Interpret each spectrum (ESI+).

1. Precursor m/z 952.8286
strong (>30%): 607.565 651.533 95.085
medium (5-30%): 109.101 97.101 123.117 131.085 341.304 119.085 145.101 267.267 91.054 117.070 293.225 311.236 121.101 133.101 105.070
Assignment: Lipid: TG 58:6 (C61H106O6, [M+NH4]+). Only the total of carbons and double bonds is known. Observed at 71.9 min.
Peak formulas, by exact mass: 91.054: C7H7+; 95.085: C7H11+; 97.101: C7H13+; 105.070: C8H9+; 109.101: C8H13+; 117.070: C9H9+; 119.085: C9H11+; 121.101: C9H13+; 123.117: C9H15+; 131.085: C10H11+; 133.101: C10H13+; 145.101: C11H13+; 267.267: C18H35O+; 293.225: C22H29+; 311.236: C22H31O+; 341.304: C21H41O3+; 607.565: C39H75O4+; 651.533: C43H71O4+

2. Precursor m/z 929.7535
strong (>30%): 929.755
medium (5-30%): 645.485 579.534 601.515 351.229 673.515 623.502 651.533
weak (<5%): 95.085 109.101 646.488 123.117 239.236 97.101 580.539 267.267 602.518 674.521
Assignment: Tentative composition C59H102NaO6+. Observed at 71.0 min.
Peak formulas, by exact mass: 95.085: C7H11+; 97.101: C7H13+; 109.101: C8H13+; 123.117: C9H15+; 239.236: C16H31O+; 267.267: C18H35O+; 351.229: C22H32NaO2+; 601.515: C37H70NaO4+; 645.485: C41H66NaO4+; 673.515: C43H70NaO4+; 929.755: C59H102NaO6+ (precursor)

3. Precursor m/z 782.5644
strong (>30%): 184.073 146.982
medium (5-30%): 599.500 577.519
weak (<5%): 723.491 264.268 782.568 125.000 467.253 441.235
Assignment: Composition C42H82NNaO8P+; not identified further. Class: Glycerophospholipids. Observed at 78.0 min.
Peak formulas, by exact mass: 146.982: C2H5NaO4P+; 577.519: C37H69O4+; 723.491: C39H73NaO8P+ (loss of C3H9N); 782.568: C42H82NNaO8P+ (precursor)

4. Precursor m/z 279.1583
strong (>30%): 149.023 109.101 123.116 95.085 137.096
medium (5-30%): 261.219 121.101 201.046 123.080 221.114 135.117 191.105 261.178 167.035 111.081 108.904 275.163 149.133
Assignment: C16H23O4+; most likely C16H22O4 as [M+H]+. No structure assigned. Class: Benzene and substituted derivatives. Observed at 82.0 min.
Candidates for C16H22O4 [M+H]+, with the chance of each: 30% Dibutyl phthalate, CCCCOC(=O)c1ccccc1C(=O)OCCCC; 5% Diisobutyl phthalate, CC(C)COC(=O)c1ccccc1C(=O)OCC(C)C; 65% none of these
Peak formulas, by exact mass: 95.085: C7H11+; 109.101: C8H13+; 111.081: C7H11O+; 121.101: C9H13+; 123.080: C8H11O+; 123.116: C9H15+; 135.117: C10H15+; 137.096: C9H13O+; 149.023: C8H5O3+; 149.133: C11H17+

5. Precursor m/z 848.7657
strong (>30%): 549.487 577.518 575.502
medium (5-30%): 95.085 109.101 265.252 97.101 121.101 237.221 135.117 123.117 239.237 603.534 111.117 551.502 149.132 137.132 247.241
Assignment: Level 3: TG 50:2 | C53H98O6 | [M+NH4]+. Observed at 70.7 min.
Peak formulas, by exact mass: 95.085: C7H11+; 97.101: C7H13+; 109.101: C8H13+; 111.117: C8H15+; 121.101: C9H13+; 123.117: C9H15+; 135.117: C10H15+; 137.132: C10H17+; 149.132: C11H17+; 237.221: C16H29O+; 239.237: C16H31O+; 247.241: C18H31+; 265.252: C18H33O+; 549.487: C35H65O4+; 551.502: C35H67O4+; 575.502: C37H67O4+; 577.518: C37H69O4+; 603.534: C39H71O4+

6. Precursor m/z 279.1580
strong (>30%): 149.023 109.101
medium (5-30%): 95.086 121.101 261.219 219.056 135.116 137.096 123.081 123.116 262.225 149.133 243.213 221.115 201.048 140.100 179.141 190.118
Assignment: C16H23O4+; most likely C16H22O4 as [M+H]+. No structure assigned. Class: Benzene and substituted derivatives. Observed at 80.9 min.
Candidates for C16H22O4 [M+H]+, with the chance of each: 30% Dibutyl phthalate, CCCCOC(=O)c1ccccc1C(=O)OCCCC; 5% Diisobutyl phthalate, CC(C)COC(=O)c1ccccc1C(=O)OCC(C)C; 65% none of these
Peak formulas, by exact mass: 95.086: C7H11+; 109.101: C8H13+; 121.101: C9H13+; 123.081: C8H11O+; 123.116: C9H15+; 135.116: C10H15+; 137.096: C9H13O+; 149.023: C8H5O3+; 149.133: C11H17+

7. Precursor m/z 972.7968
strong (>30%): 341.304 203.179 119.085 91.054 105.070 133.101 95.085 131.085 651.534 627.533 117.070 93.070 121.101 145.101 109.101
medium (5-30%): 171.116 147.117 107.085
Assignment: Level 3: TG 60:10 | C63H102O6 | [M+NH4]+. Only the total of carbons and double bonds is known. Observed at 70.5 min.
Peak formulas, by exact mass: 91.054: C7H7+; 93.070: C7H9+; 95.085: C7H11+; 105.070: C8H9+; 107.085: C8H11+; 109.101: C8H13+; 117.070: C9H9+; 119.085: C9H11+; 121.101: C9H13+; 131.085: C10H11+; 133.101: C10H13+; 145.101: C11H13+; 147.117: C11H15+; 171.116: C13H15+; 203.179: C15H23+; 341.304: C21H41O3+; 627.533: C41H71O4+; 651.534: C43H71O4+

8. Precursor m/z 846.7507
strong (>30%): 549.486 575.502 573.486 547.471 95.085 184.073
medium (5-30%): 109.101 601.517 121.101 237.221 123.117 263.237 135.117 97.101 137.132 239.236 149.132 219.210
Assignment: [M+NH4]+ of TG 50:3, C53H96O6 (rule-based lipid annotation). Sum composition; the individual chains are not resolved. Observed at 69.9 min.
Peak formulas, by exact mass: 95.085: C7H11+; 97.101: C7H13+; 109.101: C8H13+; 121.101: C9H13+; 123.117: C9H15+; 135.117: C10H15+; 137.132: C10H17+; 149.132: C11H17+; 219.210: C16H27+; 237.221: C16H29O+; 239.236: C16H31O+; 263.237: C18H31O+; 547.471: C35H63O4+; 549.486: C35H65O4+; 573.486: C37H65O4+; 575.502: C37H67O4+; 601.517: C39H69O4+

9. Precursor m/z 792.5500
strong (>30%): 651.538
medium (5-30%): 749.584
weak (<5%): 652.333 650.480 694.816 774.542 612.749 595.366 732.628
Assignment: phosphatidylethanolamine; PE 40:6; C45H78NO8P; [M+H]+. Only the total of carbons and double bonds is known. Observed at 79.4 min.

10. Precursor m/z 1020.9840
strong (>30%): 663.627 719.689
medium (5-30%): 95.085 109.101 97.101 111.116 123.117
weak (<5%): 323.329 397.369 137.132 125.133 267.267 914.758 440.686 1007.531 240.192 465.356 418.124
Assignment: [M+NH4]+ of TG 62:0, C65H126O6 (rule-based lipid annotation). Only the total of carbons and double bonds is known. Observed at 76.0 min.
Peak formulas, by exact mass: 95.085: C7H11+; 97.101: C7H13+; 109.101: C8H13+; 111.116: C8H15+; 123.117: C9H15+; 663.627: C43H83O4+; 719.689: C47H91O4+

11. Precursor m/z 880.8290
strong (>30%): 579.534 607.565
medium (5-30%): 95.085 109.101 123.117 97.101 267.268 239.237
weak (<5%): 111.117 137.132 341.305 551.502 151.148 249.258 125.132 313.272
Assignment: triacylglycerol; TG 52:0; C55H106O6; [M+NH4]+. Sum composition; the individual chains are not resolved. Observed at 72.7 min.
Peak formulas, by exact mass: 95.085: C7H11+; 97.101: C7H13+; 109.101: C8H13+; 111.117: C8H15+; 123.117: C9H15+; 137.132: C10H17+; 239.237: C16H31O+; 267.268: C18H35O+; 579.534: C37H71O4+; 607.565: C39H75O4+

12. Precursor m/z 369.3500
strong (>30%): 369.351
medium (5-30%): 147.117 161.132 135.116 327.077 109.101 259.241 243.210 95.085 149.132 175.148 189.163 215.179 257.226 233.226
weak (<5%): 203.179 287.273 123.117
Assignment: Composition C27H45+; not identified further. Class: Steroids and steroid derivatives. Observed at 74.8 min.
Peak formulas, by exact mass: 95.085: C7H11+; 109.101: C8H13+; 123.117: C9H15+; 135.116: C10H15+; 147.117: C11H15+; 149.132: C11H17+; 161.132: C12H17+; 175.148: C13H19+; 189.163: C14H21+; 203.179: C15H23+; 215.179: C16H23+; 233.226: C17H29+; 243.210: C18H27+; 257.226: C19H29+; 259.241: C19H31+; 287.273: C21H35+ (loss of C6H10); 369.351: C27H45+ (precursor)

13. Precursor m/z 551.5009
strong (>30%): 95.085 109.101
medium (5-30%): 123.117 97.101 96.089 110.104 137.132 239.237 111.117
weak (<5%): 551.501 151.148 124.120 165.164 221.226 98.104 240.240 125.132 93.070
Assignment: Composition C35H67O4+; not identified further. Class: Glycerolipids. Observed at 71.5 min.
Peak formulas, by exact mass: 95.085: C7H11+; 97.101: C7H13+; 109.101: C8H13+; 111.117: C8H15+; 123.117: C9H15+; 137.132: C10H17+; 239.237: C16H31O+; 551.501: C35H67O4+ (precursor)

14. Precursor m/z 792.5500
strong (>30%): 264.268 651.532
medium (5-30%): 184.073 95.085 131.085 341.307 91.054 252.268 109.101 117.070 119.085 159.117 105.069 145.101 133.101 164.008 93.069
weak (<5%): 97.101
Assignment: Composition C45H79NO8P+; not identified further. Class: Glycerophospholipids. Observed at 72.3 min.
Peak formulas, by exact mass: 91.054: C7H7+; 93.069: C7H9+; 95.085: C7H11+; 97.101: C7H13+; 105.069: C8H9+; 109.101: C8H13+; 117.070: C9H9+; 119.085: C9H11+; 131.085: C10H11+; 133.101: C10H13+; 145.101: C11H13+; 159.117: C12H15+; 184.073: C5H15NO4P+; 252.268: C17H34N+; 264.268: C18H34N+

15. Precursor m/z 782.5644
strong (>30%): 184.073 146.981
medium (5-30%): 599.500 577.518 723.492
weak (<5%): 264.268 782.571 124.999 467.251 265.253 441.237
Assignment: Composition C42H82NNaO8P+; not identified further. Class: Glycerophospholipids. Observed at 79.1 min.
Peak formulas, by exact mass: 146.981: C2H5NaO4P+; 599.500: C37H68NaO4+; 723.492: C39H73NaO8P+ (loss of C3H9N); 782.571: C42H82NNaO8P+ (precursor)

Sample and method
Organism: Mus musculus
MS platform: LTQ Orbitrap Velos
Study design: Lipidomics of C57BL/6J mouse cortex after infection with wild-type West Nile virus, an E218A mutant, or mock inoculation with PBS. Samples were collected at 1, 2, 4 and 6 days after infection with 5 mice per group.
Sample: time: 2 days; strain: C57BL/6J; extract: MPLEx chloroform/methanol, lipid phase; treatment: mock (PBS); method: LC-MS/MS lipidomics, positive mode, C18 150 mm; material: brain cortex
Title: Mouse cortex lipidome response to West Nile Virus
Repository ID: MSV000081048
